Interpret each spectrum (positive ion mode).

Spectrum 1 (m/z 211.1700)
211.1723: 1000
175.1480: 224 C13H19+ loss of 2 H2O
109.1013: 188 C8H13+ loss of C5H10O2
95.0856: 129 C7H11+ loss of C6H12O2
193.1593: 113 C13H21O+ loss of H2O
97.0649: 74 C6H9O+ loss of C7H14O
133.1007: 57 C10H13+ loss of C3H10O2
147.1171: 42 C11H15+ loss of C2H8O2
97.1013: 42 C7H13+ loss of C6H10O2
137.0956: 42 C9H13O+ loss of C4H10O
Interpretation: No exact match. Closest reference: 3-hydroxylauric acid, CCCCCCCCCC(O)CC(=O)O ([M+H-H2O]+ 199.1693), shifted by +12.0000 (+C). 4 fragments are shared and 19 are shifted. Ion formula C13H23O2+. The scaffold is a hypothesis. Observed at 1599 s.

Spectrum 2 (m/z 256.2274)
238.2165: 1000 C15H28NO+ loss of H2O
203.1792: 938 C15H23+ loss of 2 H2O + NH3
256.2266: 855 precursor
221.1899: 667 C15H25O+ loss of H2O + NH3
97.1013: 636 C7H13+ loss of C8H17NO2
95.0856: 607 C7H11+ loss of C8H19NO2
109.1013: 483 C8H13+ loss of C7H17NO2
121.1012: 482 C9H13+ loss of C6H17NO2
139.1117: 403 C9H15O+ loss of C6H15NO
111.1169: 396 C8H15+ loss of C7H15NO2
Interpretation: The ion is C15H30NO2+. Observed at 1669 s.

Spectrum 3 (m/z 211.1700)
211.1702: 1000 precursor
175.1480: 251 C13H19+ loss of 2 H2O
109.1013: 157 C8H13+ loss of C5H10O2
193.1589: 157 C13H21O+ loss of H2O
95.0857: 140 C7H11+ loss of C6H12O2
97.0650: 103 C6H9O+ loss of C7H14O
133.1012: 62 C10H13+ loss of C3H10O2
151.1118: 58 C10H15O+ loss of C3H8O
119.0855: 53
147.1168: 47 C11H15+ loss of C2H8O2
Interpretation: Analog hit: 3-hydroxylauric acid | CCCCCCCCCC(O)CC(=O)O | [M+H-H2O]+ | delta +12.0000 | +C. 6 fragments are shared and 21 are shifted. Ion formula C13H23O2+. Treat the relationship as a lead only. Observed at 1697 s.

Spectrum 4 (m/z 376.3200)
376.3206: 1000 precursor
156.1382: 247 C9H18NO+
327.3451: 32
Interpretation: The ion is C24H42NO2+. Observed at 1764 s.

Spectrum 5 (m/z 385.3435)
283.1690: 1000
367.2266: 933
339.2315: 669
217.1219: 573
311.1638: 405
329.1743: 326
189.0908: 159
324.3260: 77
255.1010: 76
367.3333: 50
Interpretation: No confident match or formula. Observed at 1975 s.

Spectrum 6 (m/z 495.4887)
477.4774: 1000 C31H61N2O+ loss of H2O
495.4881: 750 precursor
478.4614: 335 C31H60NO2+ loss of NH3
208.1694: 74 C13H22NO+
210.1850: 62 C13H24NO+
434.4719: 52 C30H60N+ loss of CH3NO2
270.3154: 43 C18H40N+
Interpretation: C31H63N2O2+; most likely C31H62N2O2 as [M+H]+. No structure assigned. Observed at 2112 s.

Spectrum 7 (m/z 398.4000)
380.3898: 1000 C25H50NO+ loss of H2O
338.3757: 439 C23H48N+ loss of C2H4O2
381.4071: 401
299.1782: 303
324.3676: 251
368.4347: 193
128.0408: 91
362.3778: 81 C25H48N+ loss of 2 H2O
340.3489: 74
267.2273: 74
Interpretation: The ion is C25H52NO2+. Observed at 2281 s.

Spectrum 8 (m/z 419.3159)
275.1644: 1000 C17H23O3+ loss of C9H20O
127.1004: 490
293.1936: 292
401.4409: 136
148.9945: 93
85.1083: 88
289.1976: 72
261.0587: 66
Interpretation: The ion is C26H43O4+. Likely class: Benzene and substituted derivatives. Observed at 2363 s.
Ranked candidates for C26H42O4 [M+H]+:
- Diisononyl phthalate, CC(C)CCCCCCOC(=O)c1ccccc1C(=O)OCCCCCCC(C)C, p=0.13
- CCCCC(C)C(C)(C)OC(=O)c1ccc(C(=O)O)cc1C(C)(C)C(C)CCCC, p=0.04
- none of these, p=0.83

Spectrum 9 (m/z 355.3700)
338.3412: 1000 C22H44NO+ loss of NH3
355.3733: 222
284.2945: 148 C18H38NO+ loss of C4H9N
285.0093: 133
296.3307: 114 C20H42N+ loss of C2H5NO
297.2976: 73
285.2979: 53
100.0757: 44 C5H10NO+
Interpretation: C22H47N2O+; most likely C22H46N2O as [M+H]+. No structure assigned. Observed at 2503 s.

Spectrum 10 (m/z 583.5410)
583.5400: 1000 precursor
340.3572: 753 C22H46NO+
270.2061: 166 C15H28NO3+
565.5297: 59 C35H69N2O3+ loss of H2O
Interpretation: Best formula C35H70N2O4 as [M+H]+; not identified further. Observed at 2625 s.

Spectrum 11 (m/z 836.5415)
184.0731: 1000 C5H15NO4P+
341.3045: 166 C21H41O3+
95.0856: 154 C7H11+
651.5342: 113
91.0543: 101 C7H7+
109.1012: 99 C8H13+
131.0854: 98 C10H11+
105.0697: 95 C8H9+
93.0700: 91 C7H9+
354.3007: 75 C21H40NO3+
Interpretation: Lipid PS 40:6 (C46H78NO10P, [M+H]+); chains and positions are not fixed. Observed at 2998 s.

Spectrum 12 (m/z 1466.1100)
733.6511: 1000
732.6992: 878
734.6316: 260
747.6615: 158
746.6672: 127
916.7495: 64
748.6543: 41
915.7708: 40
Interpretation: Unknown. Observed at 3132 s.

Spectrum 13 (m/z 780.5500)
184.0732: 1000
597.4850: 850
146.9816: 626 C2H5NaO4P+
721.4770: 564 C39H71NaO8P+ loss of C3H9N
780.5504: 384 precursor
575.5026: 291
Interpretation: The ion is C42H80NNaO8P+. Likely class: Glycerophospholipids. Observed at 3180 s.

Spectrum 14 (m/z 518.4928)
262.2527: 1000 C18H32N+
280.2632: 204 C18H34NO+
250.2527: 131 C17H32N+
Interpretation: The ion is C34H64NO2+. Observed at 3190 s.

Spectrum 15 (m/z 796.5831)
184.0740: 1000 C5H15NO4P+
753.6210: 320
737.6293: 214
655.6615: 71
184.9565: 64
736.7390: 48
Interpretation: The ion is C45H83NO8P+. Likely class: Glycerophospholipids. Observed at 3324 s.

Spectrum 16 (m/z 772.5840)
184.0769: 1000 C12H10NO+
729.5880: 193
713.5990: 130
631.6967: 66
712.6315: 43
Interpretation: C43H83NO8P+; most likely C43H82NO8P as [M+H]+. No structure assigned. Observed at 3393 s.

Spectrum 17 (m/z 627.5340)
95.0856: 1000 C7H11+
91.0543: 792 C7H7+
119.0855: 718 C9H11+
105.0699: 617 C8H9+
341.3046: 562 C21H41O3+
109.1012: 533 C8H13+
93.0699: 489 C7H9+
133.1012: 473 C10H13+
131.0855: 246 C10H11+
121.1011: 243 C9H13+
Interpretation: C41H71O4+; most likely C41H72O5 as [M+H-H2O]+. No structure assigned. Observed at 3404 s.

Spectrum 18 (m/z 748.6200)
184.0748: 1000 C12H10NO+
185.0493: 210
607.6970: 124
186.0467: 68
Interpretation: [M+H]+ of PC O-34:0, C42H86NO7P (rule-based lipid annotation). Sum composition; the individual chains are not resolved. Observed at 3520 s.

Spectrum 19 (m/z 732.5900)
184.0730: 1000 C5H15NO4P+
340.2926: 220
339.2892: 146 C21H39O3+
341.2952: 128
Interpretation: Lipid: PC O-33:1 (C41H82NO7P, [M+H]+). Only the total of carbons and double bonds is known. Observed at 3648 s.

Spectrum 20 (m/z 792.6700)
264.2687: 1000 C18H34N+
252.2686: 152 C17H34N+
282.2792: 141 C18H36NO+
265.2722: 98
Interpretation: C48H90NO7+; most likely C48H91NO8 as [M+H-H2O]+. No structure assigned. Observed at 3665 s.

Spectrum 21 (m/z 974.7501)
264.2681: 1000 C18H34N+
282.2788: 154 C18H36NO+
632.6323: 121 C42H82NO2+
252.2673: 74 C17H34N+
184.0722: 58
266.9889: 49
Interpretation: C54H104NO13+; most likely C54H103NO13 as [M+H]+. No structure assigned. Observed at 3725 s.

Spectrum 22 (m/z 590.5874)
250.2527: 1000 C17H32N+
236.2370: 479 C16H30N+
268.2632: 204 C17H34NO+
238.2527: 125 C16H32N+
264.2685: 101 C18H34N+
254.2477: 88 C16H32NO+
224.2370: 60 C15H30N+
Interpretation: The ion is C39H76NO2+. Observed at 3770 s.

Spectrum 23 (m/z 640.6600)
640.6626: 1000 precursor
468.4772: 401 C30H62NO2+ loss of C11H24O
352.3933: 399 C24H50N+
311.2943: 334 C20H39O2+
412.4146: 268 C26H54NO2+
622.6501: 263 C41H84NO2+ loss of H2O
398.3991: 253 C25H52NO2+
482.4926: 208 C31H64NO2+ loss of C10H22O
296.3310: 204 C20H42N+
594.6176: 166 C39H80NO2+ loss of C2H6O
Interpretation: Tentative composition C41H86NO3+. Observed at 3816 s.

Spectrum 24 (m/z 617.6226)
109.1013: 1000 C8H13+
123.1169: 958 C9H15+
95.0857: 741 C7H11+
137.1324: 679 C10H17+
266.2843: 578
151.1482: 559 C11H19+
113.0599: 521 C6H9O2+
97.1013: 458 C7H13+
111.1170: 394 C8H15+
155.1066: 358 C9H15O2+
Interpretation: Precursor ion composition C42H81O2+; no structure assigned. Observed at 3956 s.

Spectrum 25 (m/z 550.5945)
296.3314: 1000 C20H42N+
294.3157: 985 C20H40N+
532.5825: 689 C37H74N+ loss of H2O
533.5845: 223
270.3158: 182 C18H40N+
300.3261: 173 C19H42NO+
298.3109: 138 C19H40NO+
297.3346: 132
295.3192: 121
267.2679: 97 C18H35O+
Interpretation: The ion is C37H76NO+. Observed at 3995 s.

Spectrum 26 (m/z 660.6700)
264.2687: 1000 C18H34N+
292.3000: 310 C20H38N+
282.2793: 228 C18H36NO+
252.2686: 138 C17H34N+
265.2721: 106
310.3105: 61 C20H40NO+
Interpretation: C44H86NO2+; most likely C44H87NO3 as [M+H-H2O]+. No structure assigned. Likely class: Sphingolipids. Observed at 4006 s.

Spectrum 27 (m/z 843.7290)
825.8669: 1000
184.0742: 972 C5H15NO4P+
826.8689: 79
783.9524: 59
184.8721: 50
808.0251: 49
524.6984: 48
785.8628: 43
523.5641: 41
Interpretation: sphingomyelin; SM 44:1;O2; C49H99N2O6P; [M+H]+. Only the total of carbons and double bonds is known. Observed at 4048 s.

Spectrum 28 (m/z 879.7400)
879.7411: 1000 precursor
597.4849: 119
623.5000: 103 C39H68NaO4+
575.5025: 97
599.5009: 76
601.5181: 75
577.5186: 71
184.0731: 34 C9H12O4+•
625.5159: 25
603.5347: 20
Interpretation: C55H100NaO6+; most likely C55H100O6 as [M+Na]+. No structure assigned. Likely class: Glycerolipids. Observed at 4219 s.

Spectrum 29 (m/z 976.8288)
95.0856: 1000 C7H11+
91.0543: 649 C7H7+
109.1011: 641 C8H13+
121.1011: 633 C9H13+
93.0699: 623 C7H9+
131.0854: 547 C10H11+
105.0699: 488 C8H9+
119.0855: 479 C9H11+
107.0855: 477 C8H11+
135.1167: 430 C10H15+
Interpretation: Tentative composition C63H110NO6+. Observed at 4228 s.

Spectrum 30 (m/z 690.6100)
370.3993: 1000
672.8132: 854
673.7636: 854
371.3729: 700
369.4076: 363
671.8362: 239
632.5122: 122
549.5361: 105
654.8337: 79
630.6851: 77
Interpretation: Unknown. Observed at 4251 s.

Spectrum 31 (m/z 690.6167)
672.7720: 1000
369.3515: 659 C27H45+
673.7418: 569
671.8994: 289
632.5042: 221
635.6152: 210 C45H79O+ loss of C2HNO
350.3562: 176
646.7641: 151
662.8617: 149
661.9178: 147
Interpretation: cholesteryl ester; CE 20:4; C47H76O2; [M+NH4]+. The chain is known only by its carbons and double bonds. Observed at 4312 s.

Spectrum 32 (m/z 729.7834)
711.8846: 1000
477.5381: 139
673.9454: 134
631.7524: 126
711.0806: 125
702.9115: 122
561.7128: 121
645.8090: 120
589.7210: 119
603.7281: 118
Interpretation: Unassigned. Observed at 4327 s.

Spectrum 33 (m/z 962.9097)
689.6432: 1000 C45H85O4+
663.6273: 651 C43H83O4+
577.5182: 641 C37H69O4+
661.6110: 313 C43H81O4+
95.0855: 267 C7H11+
592.6737: 245 C41H86N+
551.5025: 212 C35H67O4+
109.1011: 203 C8H13+
579.5336: 170 C37H71O4+
97.1011: 148 C7H13+
Interpretation: The ion is C61H120NO6+. Likely class: Glycerolipids. Observed at 4400 s.

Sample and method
Organism: Homo sapiens
MS platform: LTQ Orbitrap Velos
Method: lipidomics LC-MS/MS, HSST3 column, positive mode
Material: primary lung fibroblasts
Time: 36 h
Treatment: mock infection (control)
Dataset: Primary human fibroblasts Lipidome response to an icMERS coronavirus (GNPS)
